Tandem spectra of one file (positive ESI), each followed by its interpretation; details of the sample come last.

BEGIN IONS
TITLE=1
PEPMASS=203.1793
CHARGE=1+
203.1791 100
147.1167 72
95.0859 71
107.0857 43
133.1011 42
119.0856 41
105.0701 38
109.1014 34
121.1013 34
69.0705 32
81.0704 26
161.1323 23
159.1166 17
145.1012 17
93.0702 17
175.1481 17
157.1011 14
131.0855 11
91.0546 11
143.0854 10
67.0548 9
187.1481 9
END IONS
Composition C15H23+; not identified further. (p = 1.00). Eluted at 494 s.
Peaks:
203.1791 C15H23+ precursor
187.1481 C14H19+ (CH4 lost)
175.1481 C13H19+ (C2H4 lost)
161.1323 C12H17+ (C3H6 lost)
119.0856 C9H11+ (C6H12 lost)
109.1014 C8H13+ (C7H10 lost)
107.0857 C8H11+ (C7H12 lost)
105.0701 C8H9+ (C7H14 lost)
95.0859 C7H11+ (C8H12 lost)
93.0702 C7H9+ (C8H14 lost)
91.0546 C7H7+ (C8H16 lost)
81.0704 C6H9+ (C9H14 lost)
69.0705 C5H9+ (C10H14 lost)
67.0548 C5H7+ (C10H16 lost)

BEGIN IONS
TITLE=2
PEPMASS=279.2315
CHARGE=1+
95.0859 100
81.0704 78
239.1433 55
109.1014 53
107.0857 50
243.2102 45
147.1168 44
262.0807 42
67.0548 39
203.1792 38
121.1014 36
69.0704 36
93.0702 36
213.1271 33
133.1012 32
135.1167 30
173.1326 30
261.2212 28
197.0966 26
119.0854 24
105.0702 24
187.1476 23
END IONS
Composition C18H31O2+; not identified further. (p = 1.00). Eluted at 494 s.
Peaks:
261.2212 C18H29O+ (H2O lost)
243.2102 C18H27+ (2 H2O lost)
203.1792 C15H23+ (C3H8O2 lost)
119.0854 C9H11+ (C9H20O2 lost)
109.1014 C8H13+ (C10H18O2 lost)
107.0857 C8H11+ (C10H20O2 lost)
105.0702 C8H9+ (C10H22O2 lost)
95.0859 C7H11+ (C11H20O2 lost)
93.0702 C7H9+ (C11H22O2 lost)
81.0704 C6H9+ (C12H22O2 lost)
69.0704 C5H9+
67.0548 C5H7+

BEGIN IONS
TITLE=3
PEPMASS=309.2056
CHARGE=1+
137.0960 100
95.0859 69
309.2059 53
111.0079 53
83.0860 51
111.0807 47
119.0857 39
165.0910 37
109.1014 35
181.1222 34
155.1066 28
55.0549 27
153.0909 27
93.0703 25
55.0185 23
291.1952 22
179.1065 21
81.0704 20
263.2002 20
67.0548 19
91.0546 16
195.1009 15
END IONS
Composition C18H29O4+; not identified further. (p = 1.00). Eluted at 495 s.
Peaks:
309.2059 C18H29O4+ precursor
291.1952 C18H27O3+ (H2O lost)
263.2002 C17H27O2+ (CH2O2 lost)
195.1009 C11H15O3+ (C7H14O lost)
181.1222 C11H17O2+ (C7H12O2 lost)
179.1065 C11H15O2+ (C7H14O2 lost)
165.0910 C10H13O2+ (C8H16O2 lost)
155.1066 C9H15O2+ (C9H14O2 lost)
153.0909 C9H13O2+ (C9H16O2 lost)
137.0960 C9H13O+ (C9H16O3 lost)
119.0857 C9H11+ (C9H18O4 lost)
111.0807 C7H11O+ (C11H18O3 lost)
111.0079 C5H3O3+ (C13H26O lost)
109.1014 C8H13+
95.0859 C7H11+
93.0703 C7H9+
91.0546 C7H7+
83.0860 C6H11+
81.0704 C6H9+
67.0548 C5H7+
55.0549 C4H7+
55.0185 C3H3O+

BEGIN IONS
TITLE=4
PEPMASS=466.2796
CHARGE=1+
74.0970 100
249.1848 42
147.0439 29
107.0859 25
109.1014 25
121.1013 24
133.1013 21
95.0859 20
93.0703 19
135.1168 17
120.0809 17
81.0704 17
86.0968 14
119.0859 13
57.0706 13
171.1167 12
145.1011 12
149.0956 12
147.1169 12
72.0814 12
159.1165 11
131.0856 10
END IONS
Composition C25H40NO7+; not identified further. (p = 0.97). Eluted at 495 s.
Peaks:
249.1848 C16H25O2+
147.0439 C9H7O2+
119.0859 C9H11+
109.1014 C8H13+
107.0859 C8H11+
95.0859 C7H11+
93.0703 C7H9+
81.0704 C6H9+
57.0706 C4H9+

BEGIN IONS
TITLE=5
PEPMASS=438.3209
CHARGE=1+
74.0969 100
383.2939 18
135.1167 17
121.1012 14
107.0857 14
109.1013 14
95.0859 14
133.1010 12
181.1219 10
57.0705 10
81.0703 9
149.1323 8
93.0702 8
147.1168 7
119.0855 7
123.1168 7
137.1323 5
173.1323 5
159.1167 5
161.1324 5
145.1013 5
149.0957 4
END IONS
Composition C25H44NO5+; not identified further. (p = 0.98). Eluted at 496 s.
Peaks:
181.1219 C11H17O2+
161.1324 C12H17+
149.1323 C11H17+
137.1323 C10H17+
123.1168 C9H15+
119.0855 C9H11+
109.1013 C8H13+
107.0857 C8H11+
95.0859 C7H11+
93.0702 C7H9+
81.0703 C6H9+
57.0705 C4H9+

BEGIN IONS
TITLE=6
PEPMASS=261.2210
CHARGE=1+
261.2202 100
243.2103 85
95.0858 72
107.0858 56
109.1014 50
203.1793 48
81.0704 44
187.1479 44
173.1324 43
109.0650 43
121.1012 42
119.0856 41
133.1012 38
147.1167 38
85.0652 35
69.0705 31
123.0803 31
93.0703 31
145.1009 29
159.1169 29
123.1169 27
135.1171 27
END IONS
Composition C18H29O+; not identified further. (p = 1.00). Eluted at 498 s.
Peaks:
261.2202 C18H29O+ precursor
243.2103 C18H27+ (H2O lost)
203.1793 C15H23+ (C3H6O lost)
187.1479 C14H19+ (C4H10O lost)
123.1169 C9H15+ (C9H14O lost)
123.0803 C8H11O+ (C10H18 lost)
119.0856 C9H11+ (C9H18O lost)
109.1014 C8H13+ (C10H16O lost)
109.0650 C7H9O+ (C11H20 lost)
107.0858 C8H11+ (C10H18O lost)
95.0858 C7H11+ (C11H18O lost)
93.0703 C7H9+ (C11H20O lost)
85.0652 C5H9O+ (C13H20 lost)
81.0704 C6H9+ (C12H20O lost)
69.0705 C5H9+ (C13H20O lost)

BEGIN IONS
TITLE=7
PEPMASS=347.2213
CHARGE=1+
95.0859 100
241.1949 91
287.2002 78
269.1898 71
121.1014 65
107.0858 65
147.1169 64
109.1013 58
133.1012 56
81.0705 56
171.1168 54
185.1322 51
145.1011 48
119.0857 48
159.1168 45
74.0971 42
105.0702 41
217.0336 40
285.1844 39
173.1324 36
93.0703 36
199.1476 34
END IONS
Composition C21H31O4+; not identified further. (p = 1.00). Eluted at 499 s.
Peaks:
287.2002 C19H27O2+ (C2H4O2 lost)
285.1844 C19H25O2+ (C2H6O2 lost)
269.1898 C19H25O+ (C2H6O3 lost)
241.1949 C18H25+ (C3H6O4 lost)
199.1476 C15H19+ (C6H12O4 lost)
185.1322 C14H17+ (C7H14O4 lost)
119.0857 C9H11+
109.1013 C8H13+
107.0858 C8H11+
105.0702 C8H9+
95.0859 C7H11+
93.0703 C7H9+
81.0705 C6H9+

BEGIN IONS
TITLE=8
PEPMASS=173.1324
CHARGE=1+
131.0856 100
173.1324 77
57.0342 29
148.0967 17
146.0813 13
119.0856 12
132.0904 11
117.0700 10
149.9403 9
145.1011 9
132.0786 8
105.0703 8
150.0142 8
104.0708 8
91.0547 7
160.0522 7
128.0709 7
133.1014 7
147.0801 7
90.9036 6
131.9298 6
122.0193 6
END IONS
Composition C13H17+; not identified further. (p = 0.97). Eluted at 500 s.
Peaks:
119.0856 C9H11+ (C4H6 lost)
117.0700 C9H9+ (C4H8 lost)
105.0703 C8H9+ (C5H8 lost)
91.0547 C7H7+ (C6H10 lost)

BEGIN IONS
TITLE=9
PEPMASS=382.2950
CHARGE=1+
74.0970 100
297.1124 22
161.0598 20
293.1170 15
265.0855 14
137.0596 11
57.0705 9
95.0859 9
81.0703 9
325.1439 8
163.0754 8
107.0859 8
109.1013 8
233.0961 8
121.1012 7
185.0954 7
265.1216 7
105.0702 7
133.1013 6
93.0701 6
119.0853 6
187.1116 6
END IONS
Composition C22H40NO4+; not identified further. (p = 1.00). Eluted at 501 s.
Peaks:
187.1116 C13H15O+ (C9H25NO3 lost)
185.0954 C13H13O+ (C9H27NO3 lost)
163.0754 C10H11O2+
161.0598 C10H9O2+
137.0596 C8H9O2+
119.0853 C9H11+
109.1013 C8H13+
107.0859 C8H11+
105.0702 C8H9+
95.0859 C7H11+
93.0701 C7H9+
81.0703 C6H9+
57.0705 C4H9+

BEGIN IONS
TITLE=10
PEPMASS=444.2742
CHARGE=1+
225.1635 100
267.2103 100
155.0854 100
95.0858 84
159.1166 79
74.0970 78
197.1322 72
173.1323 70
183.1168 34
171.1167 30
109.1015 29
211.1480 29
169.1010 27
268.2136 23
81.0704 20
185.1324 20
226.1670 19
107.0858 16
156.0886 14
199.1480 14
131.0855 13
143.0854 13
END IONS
Composition C26H38NO5+; not identified further. (p = 0.92). Eluted at 506 s.
Peaks:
267.2103 C20H27+ (C6H11NO5 lost)
225.1635 C17H21+
211.1480 C16H19+
199.1480 C15H19+
197.1322 C15H17+
185.1324 C14H17+
183.1168 C14H15+
169.1010 C13H13+
155.0854 C12H11+
143.0854 C11H11+
109.1015 C8H13+
107.0858 C8H11+
95.0858 C7H11+
81.0704 C6H9+
74.0970 C4H12N+

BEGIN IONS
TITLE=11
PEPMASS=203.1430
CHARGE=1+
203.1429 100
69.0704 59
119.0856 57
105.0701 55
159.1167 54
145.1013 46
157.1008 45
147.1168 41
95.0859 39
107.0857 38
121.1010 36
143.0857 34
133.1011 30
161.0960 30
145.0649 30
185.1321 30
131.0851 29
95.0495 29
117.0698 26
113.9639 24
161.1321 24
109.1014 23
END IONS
Composition C14H19O+; not identified further. (p = 1.00). Eluted at 506 s.
Peaks:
203.1429 C14H19O+ precursor
185.1321 C14H17+ (H2O lost)
161.1321 C12H17+ (C2H2O lost)
161.0960 C11H13O+ (C3H6 lost)
157.1008 C12H13+ (C2H6O lost)
145.0649 C10H9O+ (C4H10 lost)
143.0857 C11H11+ (C3H8O lost)
119.0856 C9H11+ (C5H8O lost)
117.0698 C9H9+ (C5H10O lost)
109.1014 C8H13+ (C6H6O lost)
107.0857 C8H11+ (C6H8O lost)
105.0701 C8H9+ (C6H10O lost)
95.0859 C7H11+ (C7H8O lost)
95.0495 C6H7O+ (C8H12 lost)
69.0704 C5H9+ (C9H10O lost)

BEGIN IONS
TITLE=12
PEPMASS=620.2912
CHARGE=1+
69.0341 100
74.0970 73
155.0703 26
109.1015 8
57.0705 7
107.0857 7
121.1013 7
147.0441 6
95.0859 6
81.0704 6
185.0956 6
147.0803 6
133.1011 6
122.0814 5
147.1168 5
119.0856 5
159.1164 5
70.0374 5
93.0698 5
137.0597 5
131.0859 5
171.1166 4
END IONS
Composition C28H46NO14+; not identified further. Another ion of the same compound would help confirm this. (p = 0.95). Eluted at 506 s.
Peaks:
185.0956 C13H13O+
155.0703 C8H11O3+
147.0803 C10H11O+
147.0441 C9H7O2+
137.0597 C8H9O2+
119.0856 C9H11+
109.1015 C8H13+
107.0857 C8H11+
95.0859 C7H11+
93.0698 C7H9+
81.0704 C6H9+
69.0341 C4H5O+
57.0705 C4H9+

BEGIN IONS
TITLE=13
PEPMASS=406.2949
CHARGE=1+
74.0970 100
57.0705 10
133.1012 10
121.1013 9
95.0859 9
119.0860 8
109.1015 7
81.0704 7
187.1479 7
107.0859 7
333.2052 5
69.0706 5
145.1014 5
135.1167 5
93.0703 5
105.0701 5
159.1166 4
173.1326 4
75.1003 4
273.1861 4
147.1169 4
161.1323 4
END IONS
Composition C24H40NO4+; not identified further. Another ion of the same compound would help confirm this. (p = 0.92). Eluted at 508 s.
Peaks:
187.1479 C14H19+
119.0860 C9H11+
109.1015 C8H13+
107.0859 C8H11+
105.0701 C8H9+
95.0859 C7H11+
93.0703 C7H9+
81.0704 C6H9+
74.0970 C4H12N+
69.0706 C5H9+
57.0705 C4H9+

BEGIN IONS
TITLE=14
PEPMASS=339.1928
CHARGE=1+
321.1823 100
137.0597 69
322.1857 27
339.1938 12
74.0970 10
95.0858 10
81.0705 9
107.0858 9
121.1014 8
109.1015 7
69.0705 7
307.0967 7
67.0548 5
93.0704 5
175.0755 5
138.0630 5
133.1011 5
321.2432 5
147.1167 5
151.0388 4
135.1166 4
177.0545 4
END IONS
Likely formula C20H28O3 ([M+Na]+, ion C20H28NaO3+). (p = 0.91). Eluted at 509 s.
Peaks:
339.1938 C20H28NaO3+ precursor
321.1823 C20H26NaO2+ (H2O lost)
177.0545 C10H9O3+ (C10H19Na lost)
175.0755 C11H11O2+ (C9H17NaO lost)
151.0388 C8H7O3+ (C12H21Na lost)
137.0597 C8H9O2+
109.1015 C8H13+
107.0858 C8H11+
95.0858 C7H11+
93.0704 C7H9+
81.0705 C6H9+
69.0705 C5H9+
67.0548 C5H7+

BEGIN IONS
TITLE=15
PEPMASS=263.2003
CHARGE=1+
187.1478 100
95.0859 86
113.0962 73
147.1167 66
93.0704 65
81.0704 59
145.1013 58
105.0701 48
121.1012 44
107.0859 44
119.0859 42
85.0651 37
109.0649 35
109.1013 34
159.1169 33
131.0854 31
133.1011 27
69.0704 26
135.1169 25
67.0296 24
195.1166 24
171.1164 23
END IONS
Composition C17H27O2+; not identified further. (p = 1.00). Eluted at 510 s.
Peaks:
187.1478 C14H19+ (C3H8O2 lost)
119.0859 C9H11+ (C8H16O2 lost)
113.0962 C7H13O+ (C10H14O lost)
109.1013 C8H13+ (C9H14O2 lost)
109.0649 C7H9O+ (C10H18O lost)
107.0859 C8H11+ (C9H16O2 lost)
105.0701 C8H9+ (C9H18O2 lost)
95.0859 C7H11+ (C10H16O2 lost)
93.0704 C7H9+ (C10H18O2 lost)
85.0651 C5H9O+ (C12H18O lost)
81.0704 C6H9+ (C11H18O2 lost)
69.0704 C5H9+ (C12H18O2 lost)

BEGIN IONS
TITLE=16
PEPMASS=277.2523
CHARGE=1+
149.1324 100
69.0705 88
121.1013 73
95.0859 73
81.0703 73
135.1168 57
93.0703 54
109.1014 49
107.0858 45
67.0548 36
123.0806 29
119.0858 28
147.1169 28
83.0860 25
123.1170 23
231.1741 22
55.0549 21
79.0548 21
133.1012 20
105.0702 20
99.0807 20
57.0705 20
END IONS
Composition C19H33O+; not identified further. (p = 1.00). Eluted at 510 s.
Candidates, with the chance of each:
CCCCCC(O)C=CC=CCCCCCCCC(C)=O as [M+H-H2O]+ (in silico): 12%
5alpha-Androstan-3beta-ol, CC12CCCC1C1CCC3CC(O)CCC3(C)C1CC2 as [M+H]+: 3%
other: 85%
Peaks:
149.1324 C11H17+ (C8H16O lost)
123.1170 C9H15+ (C10H18O lost)
123.0806 C8H11O+ (C11H22 lost)
119.0858 C9H11+ (C10H22O lost)
109.1014 C8H13+ (C11H20O lost)
107.0858 C8H11+ (C11H22O lost)
105.0702 C8H9+ (C11H24O lost)
99.0807 C6H11O+ (C13H22 lost)
95.0859 C7H11+ (C12H22O lost)
93.0703 C7H9+ (C12H24O lost)
83.0860 C6H11+ (C13H22O lost)
81.0703 C6H9+ (C13H24O lost)
79.0548 C6H7+ (C13H26O lost)
69.0705 C5H9+
67.0548 C5H7+
57.0705 C4H9+
55.0549 C4H7+

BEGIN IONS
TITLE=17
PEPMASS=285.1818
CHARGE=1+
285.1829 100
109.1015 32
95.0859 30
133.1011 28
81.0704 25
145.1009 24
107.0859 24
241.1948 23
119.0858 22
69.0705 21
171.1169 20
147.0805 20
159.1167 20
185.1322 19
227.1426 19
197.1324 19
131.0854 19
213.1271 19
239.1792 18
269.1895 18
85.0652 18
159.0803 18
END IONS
Composition C17H26NaO2+; not identified further. Another ion of the same compound would help confirm this. (p = 0.92). Eluted at 511 s.
Peaks:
285.1829 C17H26NaO2+ precursor
197.1324 C15H17+ (C2H9NaO2 lost)
185.1322 C14H17+ (C3H9NaO2 lost)
159.0803 C11H11O+ (C6H15NaO lost)
147.0805 C10H11O+ (C7H15NaO lost)
119.0858 C9H11+ (C8H15NaO2 lost)
109.1015 C8H13+ (C9H13NaO2 lost)
107.0859 C8H11+ (C9H15NaO2 lost)
95.0859 C7H11+ (C10H15NaO2 lost)
85.0652 C5H9O+
81.0704 C6H9+
69.0705 C5H9+

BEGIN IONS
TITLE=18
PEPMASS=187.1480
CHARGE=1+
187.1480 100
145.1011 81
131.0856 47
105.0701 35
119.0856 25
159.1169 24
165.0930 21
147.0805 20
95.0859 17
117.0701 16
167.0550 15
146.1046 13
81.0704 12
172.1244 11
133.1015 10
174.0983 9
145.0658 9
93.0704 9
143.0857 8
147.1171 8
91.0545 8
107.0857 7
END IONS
Composition C14H19+; not identified further. (p = 1.00). Eluted at 511 s.
Peaks:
187.1480 C14H19+ precursor
172.1244 C13H16+•
143.0857 C11H11+ (C3H8 lost)
119.0856 C9H11+ (C5H8 lost)
117.0701 C9H9+ (C5H10 lost)
107.0857 C8H11+ (C6H8 lost)
105.0701 C8H9+ (C6H10 lost)
95.0859 C7H11+ (C7H8 lost)
93.0704 C7H9+ (C7H10 lost)
91.0545 C7H7+ (C7H12 lost)
81.0704 C6H9+ (C8H10 lost)

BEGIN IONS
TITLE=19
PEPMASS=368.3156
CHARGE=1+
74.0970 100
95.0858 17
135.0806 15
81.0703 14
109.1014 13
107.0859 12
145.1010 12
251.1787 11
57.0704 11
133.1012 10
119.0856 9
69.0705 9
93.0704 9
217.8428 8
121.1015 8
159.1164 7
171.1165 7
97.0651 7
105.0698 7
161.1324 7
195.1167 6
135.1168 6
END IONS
Composition C22H42NO3+; not identified further. (p = 0.99). Eluted at 513 s.
Peaks:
161.1324 C12H17+
135.0806 C9H11O+
119.0856 C9H11+
109.1014 C8H13+
107.0859 C8H11+
105.0698 C8H9+
97.0651 C6H9O+
95.0858 C7H11+
93.0704 C7H9+
81.0703 C6H9+
69.0705 C5H9+
57.0704 C4H9+

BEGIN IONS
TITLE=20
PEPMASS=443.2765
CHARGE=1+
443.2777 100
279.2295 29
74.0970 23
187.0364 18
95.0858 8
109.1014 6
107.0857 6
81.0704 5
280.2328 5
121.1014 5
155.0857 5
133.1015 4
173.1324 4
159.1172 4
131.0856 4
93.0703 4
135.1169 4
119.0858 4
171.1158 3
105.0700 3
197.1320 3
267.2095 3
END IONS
Likely formula C25H40O5 ([M+Na]+, ion C25H40NaO5+). (p = 0.98). Eluted at 513 s.
Peaks:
443.2777 C25H40NaO5+ precursor
279.2295 C16H32NaO2+ (C9H8O3 lost)
197.1320 C15H17+
187.0364 C9H8NaO3+
155.0857 C12H11+
119.0858 C9H11+
109.1014 C8H13+
107.0857 C8H11+
105.0700 C8H9+
95.0858 C7H11+
93.0703 C7H9+
81.0704 C6H9+

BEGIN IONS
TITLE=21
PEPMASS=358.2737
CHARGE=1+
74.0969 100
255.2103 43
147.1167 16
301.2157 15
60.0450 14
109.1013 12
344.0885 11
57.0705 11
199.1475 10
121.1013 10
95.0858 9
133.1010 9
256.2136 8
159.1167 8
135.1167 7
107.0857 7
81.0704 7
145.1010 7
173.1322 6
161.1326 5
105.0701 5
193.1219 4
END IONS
Composition C23H36NO2+; not identified further. (p = 0.94). Eluted at 513 s.
Peaks:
301.2157 C20H29O2+ (C3H7N lost)
255.2103 C19H27+ (C4H9NO2 lost)
199.1475 C15H19+ (C8H17NO2 lost)
193.1219 C12H17O2+ (C11H19N lost)
161.1326 C12H17+ (C11H19NO2 lost)
109.1013 C8H13+
107.0857 C8H11+
105.0701 C8H9+
95.0858 C7H11+
81.0704 C6H9+
74.0969 C4H12N+
60.0450 C2H6NO+
57.0705 C4H9+

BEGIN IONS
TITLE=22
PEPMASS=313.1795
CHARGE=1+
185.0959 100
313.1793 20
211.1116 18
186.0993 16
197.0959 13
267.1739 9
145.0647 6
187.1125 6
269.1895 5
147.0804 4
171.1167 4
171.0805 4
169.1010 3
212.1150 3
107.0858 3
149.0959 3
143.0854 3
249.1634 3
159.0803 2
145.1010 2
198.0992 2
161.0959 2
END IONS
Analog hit: 1,4a-dimethyl-9-oxo-7-propan-2-yl-3,4,10,10a-tetrahydro-2H-phenanthrene-1-carboxylic acid | CC(C)c1ccc2c(c1)C(=O)CC1C(C)(C(=O)O)CCCC21C | [M+H]+ | delta -2.0157 | -H2. So [M+H]+ of C20H24O3. Likely change: two fewer hydrogens (one more ring or double bond). The formula is firmer than the structure. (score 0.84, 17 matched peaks). Eluted at 514 s.
Peaks:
313.1793 C20H25O3+ precursor
269.1895 C19H25O+ (CO2 lost)
267.1739 C19H23O+ (CH2O2 lost)
249.1634 C19H21+ (CH2O2 + H2O lost)
211.1116 C15H15O+ (C5H10O2 lost)
197.0959 C14H13O+ (C6H12O2 lost)
187.1125 C13H15O+ (C7H10O2 lost)
185.0959 C13H13O+ (C7H12O2 lost)
171.0805 C12H11O+ (C8H14O2 lost)
161.0959 C11H13O+ (C9H12O2 lost)
147.0804 C10H11O+ (C10H14O2 lost)
145.0647 C10H9O+ (C10H16O2 lost)
107.0858 C8H11+

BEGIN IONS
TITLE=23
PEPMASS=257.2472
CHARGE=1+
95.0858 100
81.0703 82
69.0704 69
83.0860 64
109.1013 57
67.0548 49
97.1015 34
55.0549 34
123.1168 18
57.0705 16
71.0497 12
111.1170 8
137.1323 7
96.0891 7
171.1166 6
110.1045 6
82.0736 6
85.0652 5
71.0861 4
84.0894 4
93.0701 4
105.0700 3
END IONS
Composition C16H33O2+; not identified further. (p = 1.00). Eluted at 515 s.
Candidates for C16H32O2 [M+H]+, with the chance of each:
16-hydroxyhexadecan-2-one, CC(=O)CCCCCCCCCCCCCCO: 9%
OCCCCCCC=CCCCCCCCCO (in silico): 8%
other: 83%
Peaks:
137.1323 C10H17+ (C6H16O2 lost)
123.1168 C9H15+ (C7H18O2 lost)
111.1170 C8H15+ (C8H18O2 lost)
109.1013 C8H13+ (C8H20O2 lost)
97.1015 C7H13+ (C9H20O2 lost)
95.0858 C7H11+ (C9H22O2 lost)
85.0652 C5H9O+ (C11H24O lost)
83.0860 C6H11+ (C10H22O2 lost)
81.0703 C6H9+ (C10H24O2 lost)
71.0861 C5H11+ (C11H22O2 lost)
71.0497 C4H7O+ (C12H26O lost)
69.0704 C5H9+ (C11H24O2 lost)
67.0548 C5H7+ (C11H26O2 lost)
57.0705 C4H9+
55.0549 C4H7+

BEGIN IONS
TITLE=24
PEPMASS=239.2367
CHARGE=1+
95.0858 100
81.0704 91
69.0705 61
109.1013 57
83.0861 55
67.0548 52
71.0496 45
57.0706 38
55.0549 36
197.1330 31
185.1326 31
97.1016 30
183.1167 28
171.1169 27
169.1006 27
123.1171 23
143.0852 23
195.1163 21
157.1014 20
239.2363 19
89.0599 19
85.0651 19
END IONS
Composition C16H31O+; not identified further. (p = 1.00). Eluted at 516 s.
Peaks:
239.2363 C16H31O+ precursor
123.1171 C9H15+ (C7H16O lost)
109.1013 C8H13+ (C8H18O lost)
97.1016 C7H13+ (C9H18O lost)
95.0858 C7H11+ (C9H20O lost)
85.0651 C5H9O+ (C11H22 lost)
83.0861 C6H11+ (C10H20O lost)
81.0704 C6H9+ (C10H22O lost)
71.0496 C4H7O+ (C12H24 lost)
69.0705 C5H9+ (C11H22O lost)
67.0548 C5H7+ (C11H24O lost)
57.0706 C4H9+ (C12H22O lost)
55.0549 C4H7+ (C12H24O lost)

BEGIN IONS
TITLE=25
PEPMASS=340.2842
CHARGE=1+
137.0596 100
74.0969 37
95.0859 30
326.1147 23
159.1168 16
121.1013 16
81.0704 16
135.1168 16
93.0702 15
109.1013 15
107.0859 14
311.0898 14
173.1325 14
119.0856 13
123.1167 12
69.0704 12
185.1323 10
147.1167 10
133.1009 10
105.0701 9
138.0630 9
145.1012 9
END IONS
Composition C20H38NO3+; not identified further. (p = 1.00). Eluted at 517 s.
Peaks:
185.1323 C14H17+ (C6H21NO3 lost)
137.0596 C8H9O2+
123.1167 C9H15+
119.0856 C9H11+
109.1013 C8H13+
107.0859 C8H11+
105.0701 C8H9+
95.0859 C7H11+
93.0702 C7H9+
81.0704 C6H9+
69.0704 C5H9+

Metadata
Source given for the study: environmental samples
MS platform: Q Exactive HF
Study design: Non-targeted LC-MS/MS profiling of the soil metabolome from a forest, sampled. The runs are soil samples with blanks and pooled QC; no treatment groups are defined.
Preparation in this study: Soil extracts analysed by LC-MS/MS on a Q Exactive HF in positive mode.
Setting: forest
Method: positive mode LC-MS/MS, Q Exactive HF
Material: forest soil
Dataset: Tuebingen Forest Soil Meta-Metabolome
Repository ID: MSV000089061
